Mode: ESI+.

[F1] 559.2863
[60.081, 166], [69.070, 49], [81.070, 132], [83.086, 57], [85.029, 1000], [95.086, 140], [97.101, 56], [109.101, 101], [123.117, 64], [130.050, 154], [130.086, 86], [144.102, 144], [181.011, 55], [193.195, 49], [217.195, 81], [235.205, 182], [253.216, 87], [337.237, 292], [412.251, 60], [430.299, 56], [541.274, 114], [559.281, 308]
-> Composition C29H44NaO9+; not identified further. This ion alone may not settle the call. Retention 12.6 min.
Annotated peaks: 559.281 C29H44NaO9+ precursor; 337.237 C20H33O4+; 253.216 C16H29O2+; 235.205 C16H27O+; 217.195 C16H25+; 193.195 C14H25+; 181.011 C6H6NaO5+; 123.117 C9H15+; 109.101 C8H13+; 97.101 C7H13+; 95.086 C7H11+; 85.029 C4H5O2+; 83.086 C6H11+; 81.070 C6H9+; 69.070 C5H9+

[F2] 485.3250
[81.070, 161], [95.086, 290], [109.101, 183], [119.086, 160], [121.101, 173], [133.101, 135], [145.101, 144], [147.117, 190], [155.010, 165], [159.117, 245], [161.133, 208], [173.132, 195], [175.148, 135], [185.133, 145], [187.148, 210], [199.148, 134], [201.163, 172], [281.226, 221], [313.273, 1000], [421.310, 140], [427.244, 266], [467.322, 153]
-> Composition C30H45O5+; not identified further. Likely class: Prenol lipids. Retention 12.6 min.
Annotated peaks: 421.310 C29H41O2+ (loss of CH2O2 + H2O); 313.273 C19H37O3+ (loss of C11H8O2); 281.226 C21H29+; 201.163 C15H21+; 199.148 C15H19+; 187.148 C14H19+; 185.133 C14H17+; 175.148 C13H19+; 173.132 C13H17+; 161.133 C12H17+; 159.117 C12H15+; 147.117 C11H15+; 145.101 C11H13+; 133.101 C10H13+; 121.101 C9H13+; 119.086 C9H11+; 109.101 C8H13+; 95.086 C7H11+; 81.070 C6H9+

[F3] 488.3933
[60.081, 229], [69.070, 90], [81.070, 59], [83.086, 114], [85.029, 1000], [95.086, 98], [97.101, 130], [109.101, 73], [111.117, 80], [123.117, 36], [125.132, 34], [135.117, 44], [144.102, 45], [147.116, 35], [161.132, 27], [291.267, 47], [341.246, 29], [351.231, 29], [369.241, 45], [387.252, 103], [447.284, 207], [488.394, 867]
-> CAR 20:0;O2, C27H53NO6, [M+H]+; acylcarnitine by its class-specific fragments. The places of the oxygens and of any double bond are not determined. Retention 12.5 min.
Annotated peaks: 488.394 C27H54NO6+ precursor; 144.102 C7H14NO2+; 135.117 C10H15+; 111.117 C8H15+; 109.101 C8H13+; 97.101 C7H13+; 95.086 C7H11+; 85.029 C4H5O2+; 83.086 C6H11+; 81.070 C6H9+; 69.070 C5H9+; 60.081 C3H10N+

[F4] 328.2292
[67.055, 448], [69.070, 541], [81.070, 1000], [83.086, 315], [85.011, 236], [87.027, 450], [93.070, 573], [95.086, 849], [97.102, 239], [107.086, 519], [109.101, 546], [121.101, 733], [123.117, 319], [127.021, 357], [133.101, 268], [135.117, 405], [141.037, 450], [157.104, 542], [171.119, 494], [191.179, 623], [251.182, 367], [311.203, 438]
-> Composition C18H34NO2S+; not identified further. Retention 12.5 min.
Annotated peaks: 311.203 C18H31O2S+ (loss of NH3); 191.179 C14H23+ (loss of C4H11NO2S); 171.119 C10H19S+ (loss of C8H15NO2); 157.104 C9H17S+ (loss of C9H17NO2); 141.037 C7H9OS+ (loss of C11H25NO); 135.117 C10H15+ (loss of C8H19NO2S); 133.101 C10H13+ (loss of C8H21NO2S); 127.021 C6H7OS+; 123.117 C9H15+; 121.101 C9H13+; 109.101 C8H13+; 107.086 C8H11+; 97.102 C7H13+; 95.086 C7H11+; 93.070 C7H9+; 87.027 C4H7S+; 85.011 C4H5S+; 83.086 C6H11+; 81.070 C6H9+; 69.070 C5H9+; 67.055 C5H7+

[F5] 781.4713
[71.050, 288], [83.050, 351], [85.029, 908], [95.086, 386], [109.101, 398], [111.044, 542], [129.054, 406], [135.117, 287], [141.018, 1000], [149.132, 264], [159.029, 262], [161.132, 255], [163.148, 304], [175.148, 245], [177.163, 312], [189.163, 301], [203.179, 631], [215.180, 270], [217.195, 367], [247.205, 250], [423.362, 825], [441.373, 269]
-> C42H69O13+; most likely C42H68O13 as [M+H]+. No structure assigned. Retention 12.5 min.
Annotated peaks: 441.373 C30H49O2+; 423.362 C30H47O+; 247.205 C17H27O+; 217.195 C16H25+; 215.180 C16H23+; 203.179 C15H23+; 189.163 C14H21+; 177.163 C13H21+; 175.148 C13H19+; 163.148 C12H19+; 161.132 C12H17+; 159.029 C6H7O5+; 149.132 C11H17+; 141.018 C6H5O4+; 135.117 C10H15+; 129.054 C6H9O3+; 111.044 C6H7O2+; 109.101 C8H13+; 95.086 C7H11+; 85.029 C4H5O2+; 83.050 C5H7O+; 71.050 C4H7O+

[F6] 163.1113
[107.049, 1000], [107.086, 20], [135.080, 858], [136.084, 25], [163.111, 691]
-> Composition C11H15O+; not identified further. Retention 12.6 min.
Annotated peaks: 163.111 C11H15O+ precursor; 135.080 C9H11O+ (loss of C2H4); 107.049 C7H7O+ (loss of C4H8)

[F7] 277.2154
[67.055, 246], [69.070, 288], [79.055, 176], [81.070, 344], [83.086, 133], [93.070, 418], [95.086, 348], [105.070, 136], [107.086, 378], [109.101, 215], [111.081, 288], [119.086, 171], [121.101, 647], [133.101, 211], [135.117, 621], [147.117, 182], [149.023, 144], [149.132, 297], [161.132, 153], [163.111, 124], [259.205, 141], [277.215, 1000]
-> Composition C18H29O2+; not identified further. Retention 12.5 min.
Annotated peaks: 277.215 C18H29O2+ precursor; 259.205 C18H27O+ (loss of H2O); 163.111 C11H15O+ (loss of C7H14O); 161.132 C12H17+ (loss of C6H12O2); 149.132 C11H17+ (loss of C7H12O2); 147.117 C11H15+ (loss of C7H14O2); 135.117 C10H15+ (loss of C8H14O2); 133.101 C10H13+ (loss of C8H16O2); 121.101 C9H13+ (loss of C9H16O2); 119.086 C9H11+ (loss of C9H18O2); 111.081 C7H11O+ (loss of C11H18O); 109.101 C8H13+ (loss of C10H16O2); 107.086 C8H11+ (loss of C10H18O2); 105.070 C8H9+ (loss of C10H20O2); 95.086 C7H11+ (loss of C11H18O2); 93.070 C7H9+ (loss of C11H20O2); 83.086 C6H11+ (loss of C12H18O2); 81.070 C6H9+ (loss of C12H20O2); 79.055 C6H7+ (loss of C12H22O2); 69.070 C5H9+; 67.055 C5H7+

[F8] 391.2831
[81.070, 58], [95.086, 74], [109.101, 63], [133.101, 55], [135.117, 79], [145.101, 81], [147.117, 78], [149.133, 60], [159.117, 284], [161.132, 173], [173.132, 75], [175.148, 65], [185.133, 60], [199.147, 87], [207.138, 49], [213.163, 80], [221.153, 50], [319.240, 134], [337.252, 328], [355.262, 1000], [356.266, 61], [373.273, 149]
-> C24H39O4+; most likely C24H38O4 as [M+H]+. No structure assigned. Likely class: Steroids and steroid derivatives. Retention 12.6 min.
Annotated peaks: 373.273 C24H37O3+ (loss of H2O); 355.262 C24H35O2+ (loss of 2 H2O); 337.252 C24H33O+ (loss of 3 H2O); 221.153 C14H21O2+ (loss of C10H18O2); 213.163 C16H21+ (loss of C8H18O4); 207.138 C13H19O2+ (loss of C11H20O2); 199.147 C15H19+ (loss of C9H20O4); 185.133 C14H17+; 175.148 C13H19+; 173.132 C13H17+; 161.132 C12H17+; 159.117 C12H15+; 149.133 C11H17+; 147.117 C11H15+; 145.101 C11H13+; 135.117 C10H15+; 133.101 C10H13+; 109.101 C8H13+; 95.086 C7H11+; 81.070 C6H9+
Ranked candidates for C24H38O4 [M+H]+: CC(CCC(=O)O)C1CCC2C3CC(=O)C4CC(O)CCC4(C)C3CCC12C 9%; 3beta,7beta-Dihydroxychol-5-en-24-oic Acid, CC(CCC(=O)O)C1CCC2C3C(O)C=C4CC(O)CCC4(C)C3CCC12C 5%; something else 86%

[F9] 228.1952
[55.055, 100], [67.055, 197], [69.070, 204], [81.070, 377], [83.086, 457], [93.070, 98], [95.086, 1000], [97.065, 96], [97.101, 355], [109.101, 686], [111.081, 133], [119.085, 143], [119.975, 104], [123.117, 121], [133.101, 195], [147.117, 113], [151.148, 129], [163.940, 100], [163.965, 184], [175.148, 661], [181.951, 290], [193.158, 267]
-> Composition C13H26NO2+; not identified further. Likely class: Fatty Acyls. Retention 12.5 min.
Annotated peaks: 193.158 C13H21O+ (loss of H2O + NH3); 175.148 C13H19+ (loss of 2 H2O + NH3); 151.148 C11H19+ (loss of C2H7NO2); 147.117 C11H15+ (loss of C2H11NO2); 133.101 C10H13+ (loss of C3H13NO2); 123.117 C9H15+ (loss of C4H11NO2); 119.085 C9H11+ (loss of C4H15NO2); 111.081 C7H11O+ (loss of C6H15NO); 109.101 C8H13+ (loss of C5H13NO2); 97.101 C7H13+ (loss of C6H13NO2); 97.065 C6H9O+ (loss of C7H17NO); 95.086 C7H11+ (loss of C6H15NO2); 93.070 C7H9+ (loss of C6H17NO2); 83.086 C6H11+ (loss of C7H15NO2); 81.070 C6H9+ (loss of C7H17NO2); 69.070 C5H9+ (loss of C8H17NO2); 67.055 C5H7+ (loss of C8H19NO2); 55.055 C4H7+ (loss of C9H19NO2)

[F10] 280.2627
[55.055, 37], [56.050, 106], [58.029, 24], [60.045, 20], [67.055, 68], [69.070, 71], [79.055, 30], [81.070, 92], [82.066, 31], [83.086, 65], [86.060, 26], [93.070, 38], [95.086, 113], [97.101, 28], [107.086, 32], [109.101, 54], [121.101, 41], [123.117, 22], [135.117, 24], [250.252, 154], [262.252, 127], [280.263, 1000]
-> Composition C18H34NO+; not identified further. Retention 12.6 min.
Annotated peaks: 280.263 C18H34NO+ precursor; 262.252 C18H32N+ (loss of H2O); 250.252 C17H32N+ (loss of CH2O); 135.117 C10H15+ (loss of C8H19NO); 123.117 C9H15+ (loss of C9H19NO); 121.101 C9H13+ (loss of C9H21NO); 109.101 C8H13+ (loss of C10H21NO); 107.086 C8H11+ (loss of C10H23NO); 97.101 C7H13+ (loss of C11H21NO); 95.086 C7H11+ (loss of C11H23NO); 93.070 C7H9+ (loss of C11H25NO); 86.060 C4H8NO+ (loss of C14H26); 83.086 C6H11+ (loss of C12H23NO); 82.066 C5H8N+ (loss of C13H26O); 81.070 C6H9+ (loss of C12H25NO); 79.055 C6H7+; 69.070 C5H9+; 67.055 C5H7+; 60.045 C2H6NO+; 58.029 C2H4NO+; 56.050 C3H6N+; 55.055 C4H7+

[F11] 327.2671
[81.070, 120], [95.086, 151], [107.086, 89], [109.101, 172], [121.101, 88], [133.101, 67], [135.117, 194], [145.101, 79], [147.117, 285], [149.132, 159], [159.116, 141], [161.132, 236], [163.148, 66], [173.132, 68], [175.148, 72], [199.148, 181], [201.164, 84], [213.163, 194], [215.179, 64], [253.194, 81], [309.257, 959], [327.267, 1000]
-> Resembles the [M+H-2H2O]+ spectrum of Lithocholic acid (CC(CCC(=O)O)C1CCC2C3CCC4CC(O)CCC4(C)C3CCC12C, m/z 341.2839); the precursor differs by -CH2. (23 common, 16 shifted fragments) That gives C23H35O+. Treat the relationship as a lead only. Retention 12.6 min.
Annotated peaks: 327.267 C23H35O+ precursor; 309.257 C23H33+ (loss of H2O); 253.194 C19H25+ (loss of C4H10O); 215.179 C16H23+ (loss of C7H12O); 213.163 C16H21+ (loss of C7H14O); 201.164 C15H21+ (loss of C8H14O); 199.148 C15H19+ (loss of C8H16O); 175.148 C13H19+ (loss of C10H16O); 173.132 C13H17+ (loss of C10H18O); 163.148 C12H19+ (loss of C11H16O); 161.132 C12H17+ (loss of C11H18O); 159.116 C12H15+ (loss of C11H20O); 149.132 C11H17+ (loss of C12H18O); 147.117 C11H15+ (loss of C12H20O); 145.101 C11H13+ (loss of C12H22O); 135.117 C10H15+ (loss of C13H20O); 133.101 C10H13+ (loss of C13H22O); 121.101 C9H13+; 109.101 C8H13+; 107.086 C8H11+; 95.086 C7H11+; 81.070 C6H9+

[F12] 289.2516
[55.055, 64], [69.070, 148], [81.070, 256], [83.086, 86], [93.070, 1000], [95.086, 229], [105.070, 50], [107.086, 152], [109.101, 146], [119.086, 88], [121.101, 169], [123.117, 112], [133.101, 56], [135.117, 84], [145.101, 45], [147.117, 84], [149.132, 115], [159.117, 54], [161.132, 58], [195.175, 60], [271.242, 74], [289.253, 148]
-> Composition C20H33O+; not identified further. Likely class: Prenol lipids. Retention 12.6 min.
Annotated peaks: 289.253 C20H33O+ precursor; 271.242 C20H31+ (loss of H2O); 195.175 C13H23O+ (loss of C7H10); 161.132 C12H17+ (loss of C8H16O); 159.117 C12H15+ (loss of C8H18O); 149.132 C11H17+ (loss of C9H16O); 147.117 C11H15+ (loss of C9H18O); 145.101 C11H13+ (loss of C9H20O); 135.117 C10H15+ (loss of C10H18O); 133.101 C10H13+ (loss of C10H20O); 123.117 C9H15+ (loss of C11H18O); 121.101 C9H13+ (loss of C11H20O); 119.086 C9H11+ (loss of C11H22O); 109.101 C8H13+ (loss of C12H20O); 107.086 C8H11+ (loss of C12H22O); 105.070 C8H9+ (loss of C12H24O); 95.086 C7H11+ (loss of C13H22O); 93.070 C7H9+ (loss of C13H24O); 83.086 C6H11+; 81.070 C6H9+; 69.070 C5H9+; 55.055 C4H7+

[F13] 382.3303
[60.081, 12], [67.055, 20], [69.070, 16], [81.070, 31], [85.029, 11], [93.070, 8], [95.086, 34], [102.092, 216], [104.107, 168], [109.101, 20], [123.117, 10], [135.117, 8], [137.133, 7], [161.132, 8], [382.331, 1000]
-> Composition C23H44NO3+; not identified further. Likely class: Fatty Acyls. Retention 12.6 min.
Annotated peaks: 382.331 C23H44NO3+ precursor; 123.117 C9H15+; 109.101 C8H13+; 104.107 C5H14NO+; 102.092 C5H12NO+; 95.086 C7H11+; 85.029 C4H5O2+; 81.070 C6H9+; 69.070 C5H9+; 67.055 C5H7+; 60.081 C3H10N+

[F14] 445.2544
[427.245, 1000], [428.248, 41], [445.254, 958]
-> C24H38NaO6+; most likely C24H38O6 as [M+Na]+. No structure assigned. Retention 12.6 min.
Annotated peaks: 445.254 C24H38NaO6+ precursor; 427.245 C24H36NaO5+ (loss of H2O)

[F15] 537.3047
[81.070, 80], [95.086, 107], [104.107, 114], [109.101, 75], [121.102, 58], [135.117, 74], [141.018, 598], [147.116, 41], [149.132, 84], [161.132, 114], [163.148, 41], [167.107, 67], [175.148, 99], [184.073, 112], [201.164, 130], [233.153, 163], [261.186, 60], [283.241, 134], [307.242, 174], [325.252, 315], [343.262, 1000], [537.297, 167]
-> Composition C29H45O9+; not identified further. Likely class: Steroids and steroid derivatives. Retention 12.6 min.
Annotated peaks: 343.262 C23H35O2+ (loss of C6H10O7); 325.252 C23H33O+; 307.242 C23H31+; 283.241 C21H31+; 261.186 C17H25O2+; 233.153 C15H21O2+; 201.164 C15H21+; 184.073 C9H12O4+•; 175.148 C13H19+; 167.107 C10H15O2+; 163.148 C12H19+; 161.132 C12H17+; 149.132 C11H17+; 147.116 C11H15+; 141.018 C6H5O4+; 135.117 C10H15+; 121.102 C9H13+; 109.101 C8H13+; 95.086 C7H11+; 81.070 C6H9+

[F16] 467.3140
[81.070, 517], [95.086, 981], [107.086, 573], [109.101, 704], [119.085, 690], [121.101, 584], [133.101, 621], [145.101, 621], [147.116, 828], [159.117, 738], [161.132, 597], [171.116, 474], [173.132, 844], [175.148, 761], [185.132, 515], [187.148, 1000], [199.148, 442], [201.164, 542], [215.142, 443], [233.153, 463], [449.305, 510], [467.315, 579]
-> Level 3: related to the [M+H-H2O]+ ion of Asiatic Acid, CC1CCC2(C(=O)O)CCC3(C)C(=CCC4C5(C)CC(O)C(O)C(C)(CO)C5CCC43C)C2C1C, with -H4 (-4.0313 Da). 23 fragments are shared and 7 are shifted. Ion formula C30H43O4+. Treat the relationship as a lead only. Retention 12.6 min.
Annotated peaks: 467.315 C30H43O4+ precursor; 449.305 C30H41O3+ (loss of H2O); 215.142 C15H19O+; 201.164 C15H21+; 199.148 C15H19+; 187.148 C14H19+; 185.132 C14H17+; 175.148 C13H19+; 173.132 C13H17+; 171.116 C13H15+; 161.132 C12H17+; 159.117 C12H15+; 147.116 C11H15+; 145.101 C11H13+; 133.101 C10H13+; 121.101 C9H13+; 119.085 C9H11+; 109.101 C8H13+; 107.086 C8H11+; 95.086 C7H11+; 81.070 C6H9+

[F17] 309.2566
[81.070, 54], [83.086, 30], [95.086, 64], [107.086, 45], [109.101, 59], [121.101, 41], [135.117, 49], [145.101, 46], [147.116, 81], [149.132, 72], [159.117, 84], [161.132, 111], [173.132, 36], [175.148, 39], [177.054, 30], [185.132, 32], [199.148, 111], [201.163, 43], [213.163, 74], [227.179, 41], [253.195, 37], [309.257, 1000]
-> Composition C23H33+; not identified further. This ion alone may not settle the call. Retention 12.6 min.
Annotated peaks: 309.257 C23H33+ precursor; 253.195 C19H25+ (loss of C4H8); 227.179 C17H23+ (loss of C6H10); 213.163 C16H21+ (loss of C7H12); 201.163 C15H21+ (loss of C8H12); 199.148 C15H19+ (loss of C8H14); 185.132 C14H17+ (loss of C9H16); 175.148 C13H19+ (loss of C10H14); 173.132 C13H17+ (loss of C10H16); 161.132 C12H17+ (loss of C11H16); 159.117 C12H15+ (loss of C11H18); 149.132 C11H17+ (loss of C12H16); 147.116 C11H15+ (loss of C12H18); 145.101 C11H13+ (loss of C12H20); 135.117 C10H15+ (loss of C13H18); 121.101 C9H13+ (loss of C14H20); 109.101 C8H13+; 107.086 C8H11+; 95.086 C7H11+; 83.086 C6H11+; 81.070 C6H9+

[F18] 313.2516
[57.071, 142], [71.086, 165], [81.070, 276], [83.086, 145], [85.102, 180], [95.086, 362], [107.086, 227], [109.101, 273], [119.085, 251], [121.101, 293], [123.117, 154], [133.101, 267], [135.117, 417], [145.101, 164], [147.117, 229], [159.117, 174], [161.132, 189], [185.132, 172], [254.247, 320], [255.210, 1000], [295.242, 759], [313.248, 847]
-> Unknown. Retention 12.5 min.

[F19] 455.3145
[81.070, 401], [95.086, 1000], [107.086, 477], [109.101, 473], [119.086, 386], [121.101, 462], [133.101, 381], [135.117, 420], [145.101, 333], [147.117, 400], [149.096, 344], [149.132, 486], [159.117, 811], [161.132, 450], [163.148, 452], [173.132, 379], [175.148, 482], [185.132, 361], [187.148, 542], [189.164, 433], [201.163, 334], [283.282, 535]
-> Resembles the [M+H-H2O]+ spectrum of Asiatic Acid (CC1CCC2(C(=O)O)CCC3(C)C(=CCC4C5(C)CC(O)C(O)C(C)(CO)C5CCC43C)C2C1C, m/z 471.3469); the precursor differs by -CH4. (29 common, 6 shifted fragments) That gives C29H43O4+. The link is tentative. Retention 12.5 min.
Annotated peaks: 201.163 C15H21+; 189.164 C14H21+; 187.148 C14H19+; 185.132 C14H17+; 175.148 C13H19+; 173.132 C13H17+; 163.148 C12H19+; 161.132 C12H17+; 159.117 C12H15+; 149.132 C11H17+; 147.117 C11H15+; 145.101 C11H13+; 135.117 C10H15+; 133.101 C10H13+; 121.101 C9H13+; 119.086 C9H11+; 109.101 C8H13+; 107.086 C8H11+; 95.086 C7H11+; 81.070 C6H9+

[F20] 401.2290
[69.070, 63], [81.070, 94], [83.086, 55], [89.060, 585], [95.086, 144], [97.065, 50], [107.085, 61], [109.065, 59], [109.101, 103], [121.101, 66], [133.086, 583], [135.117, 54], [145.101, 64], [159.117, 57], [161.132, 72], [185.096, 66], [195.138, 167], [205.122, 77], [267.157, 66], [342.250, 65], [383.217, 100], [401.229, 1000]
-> C22H34NaO5+; most likely C22H34O5 as [M+Na]+. No structure assigned. Retention 12.6 min.
Annotated peaks: 401.229 C22H34NaO5+ precursor; 267.157 C13H24NaO4+ (loss of C9H10O); 205.122 C13H17O2+ (loss of C9H17NaO3); 195.138 C12H19O2+; 185.096 C13H13O+; 161.132 C12H17+; 159.117 C12H15+; 145.101 C11H13+; 135.117 C10H15+; 121.101 C9H13+; 109.101 C8H13+; 109.065 C7H9O+; 107.085 C8H11+; 97.065 C6H9O+; 95.086 C7H11+; 83.086 C6H11+; 81.070 C6H9+; 69.070 C5H9+

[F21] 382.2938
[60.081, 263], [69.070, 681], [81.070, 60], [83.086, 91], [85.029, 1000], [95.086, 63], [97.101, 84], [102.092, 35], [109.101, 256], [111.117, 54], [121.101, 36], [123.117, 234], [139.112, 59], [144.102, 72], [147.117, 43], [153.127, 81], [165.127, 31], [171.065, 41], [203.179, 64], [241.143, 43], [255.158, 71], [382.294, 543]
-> Composition C22H40NO4+; not identified further. Retention 12.6 min.
Annotated peaks: 382.294 C22H40NO4+ precursor; 255.158 C14H23O4+ (loss of C8H17N); 241.143 C13H21O4+ (loss of C9H19N); 203.179 C15H23+ (loss of C7H17NO4); 171.065 C8H11O4+; 153.127 C10H17O+; 147.117 C11H15+; 144.102 C7H14NO2+; 139.112 C9H15O+; 123.117 C9H15+; 111.117 C8H15+; 109.101 C8H13+; 97.101 C7H13+; 95.086 C7H11+; 85.029 C4H5O2+; 83.086 C6H11+; 81.070 C6H9+; 69.070 C5H9+; 60.081 C3H10N+

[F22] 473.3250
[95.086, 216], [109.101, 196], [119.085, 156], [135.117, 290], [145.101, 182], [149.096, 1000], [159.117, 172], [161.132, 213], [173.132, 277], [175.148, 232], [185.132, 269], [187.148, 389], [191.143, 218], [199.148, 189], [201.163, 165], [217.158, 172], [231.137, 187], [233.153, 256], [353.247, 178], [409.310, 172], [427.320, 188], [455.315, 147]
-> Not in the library, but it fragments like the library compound (C=C(C)C1CCC2(C(=O)O)CCC3(C)C(CCC4C5(C)CCC(=O)C(C)(C)C5C(O)CC43C)C12) offset by +1.9793 = +O -CH2. (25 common, 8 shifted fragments) Ion C29H45O5+, neutral C29H44O5. The link is tentative. Retention 12.5 min.
Annotated peaks: 455.315 C29H43O4+ (loss of H2O); 409.310 C28H41O2+ (loss of CH2O2 + H2O); 233.153 C15H21O2+; 217.158 C15H21O+; 201.163 C15H21+; 199.148 C15H19+; 191.143 C13H19O+; 187.148 C14H19+; 185.132 C14H17+; 175.148 C13H19+; 173.132 C13H17+; 161.132 C12H17+; 159.117 C12H15+; 149.096 C10H13O+; 145.101 C11H13+; 135.117 C10H15+; 119.085 C9H11+; 109.101 C8H13+; 95.086 C7H11+

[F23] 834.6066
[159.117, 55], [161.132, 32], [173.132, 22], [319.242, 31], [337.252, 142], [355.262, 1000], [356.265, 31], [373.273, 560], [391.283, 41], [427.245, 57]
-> Tentative composition C48H84NO10+. Retention 12.6 min.
Annotated peaks: 391.283 C24H39O4+; 373.273 C24H37O3+; 355.262 C24H35O2+; 337.252 C24H33O+; 159.117 C12H15+

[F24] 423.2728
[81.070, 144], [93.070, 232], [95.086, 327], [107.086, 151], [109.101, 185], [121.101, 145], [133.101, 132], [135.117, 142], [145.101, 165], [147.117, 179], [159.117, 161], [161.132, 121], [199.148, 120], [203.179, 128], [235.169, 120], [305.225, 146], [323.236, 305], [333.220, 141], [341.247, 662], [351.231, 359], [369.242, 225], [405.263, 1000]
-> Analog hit: 12-Ketolithocholic acid | CC(CCC(=O)O)C1CCC2C3CCC4CC(O)CCC4(C)C3CC(=O)C12C | [M+H]+ | delta +31.9898 | +O2. (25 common, 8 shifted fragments) That gives C24H38O6 ([M+H]+). The link is tentative. Retention 12.6 min.
Annotated peaks: 405.263 C24H37O5+ (loss of H2O); 369.242 C24H33O3+ (loss of 3 H2O); 351.231 C24H31O2+ (loss of H8O4); 341.247 C23H33O2+ (loss of CH6O4); 199.148 C15H19+; 161.132 C12H17+; 159.117 C12H15+; 147.117 C11H15+; 145.101 C11H13+; 135.117 C10H15+; 133.101 C10H13+; 121.101 C9H13+; 109.101 C8H13+; 107.086 C8H11+; 95.086 C7H11+; 93.070 C7H9+; 81.070 C6H9+

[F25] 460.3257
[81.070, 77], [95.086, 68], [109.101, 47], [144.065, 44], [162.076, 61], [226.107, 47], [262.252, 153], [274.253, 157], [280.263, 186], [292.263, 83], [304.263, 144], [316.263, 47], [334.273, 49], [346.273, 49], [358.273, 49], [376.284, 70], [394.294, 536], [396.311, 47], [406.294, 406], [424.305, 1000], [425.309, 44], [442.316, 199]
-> Composition C24H46NO7+; not identified further. Retention 12.5 min.
Annotated peaks: 442.316 C24H44NO6+ (loss of H2O); 424.305 C24H42NO5+ (loss of 2 H2O); 406.294 C24H40NO4+ (loss of 3 H2O); 396.311 C23H42NO4+ (loss of CH2O2 + H2O); 394.294 C23H40NO4+ (loss of CH6O3); 376.284 C23H38NO3+ (loss of CH8O4); 358.273 C23H36NO2+ (loss of CH10O5); 346.273 C22H36NO2+ (loss of C2H10O5); 316.263 C21H34NO+ (loss of C3H12O6); 292.263 C19H34NO+ (loss of C5H12O6); 280.263 C18H34NO+ (loss of C6H12O6); 262.252 C18H32N+ (loss of C6H14O7); 226.107 C11H16NO4+; 162.076 C6H12NO4+; 144.065 C6H10NO3+; 109.101 C8H13+; 95.086 C7H11+; 81.070 C6H9+

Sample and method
Source: Mus musculus
Sample: treatment: high-fat diet
Dataset: The effect of Hyperoside in High-fat Fed mus on Metabolism
